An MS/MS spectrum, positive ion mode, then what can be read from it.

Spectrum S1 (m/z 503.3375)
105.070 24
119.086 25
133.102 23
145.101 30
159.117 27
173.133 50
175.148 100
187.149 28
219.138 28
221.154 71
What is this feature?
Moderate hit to ilexgeninA, CC1CCC2(C(=O)O)CCC3(C)C(=CCC4C5(C)CCC(O)C(C)(C(=O)O)C5CCC43C)C2C1(C)O; C30H46O6 as [M+H]+. The formula is firmer than the structure. It comes off at 767 s.
Peak formulas, by exact mass: 105.070 C8H9+ | 119.086 C9H11+ | 133.102 C10H13+ | 145.101 C11H13+ | 159.117 C12H15+ | 173.133 C13H17+ | 175.148 C13H19+ | 187.149 C14H19+ | 219.138 C14H19O2+ | 221.154 C14H21O2+

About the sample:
Organism: Mus musculus
Acquired on: Q-Exactive
Study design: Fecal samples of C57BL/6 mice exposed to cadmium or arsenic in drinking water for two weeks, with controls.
Strain: C57BL/6
Medium: drinking water
Time: 2 weeks exposure
Material: feces
Method: nanoLC Q-Exactive positive DDA
Data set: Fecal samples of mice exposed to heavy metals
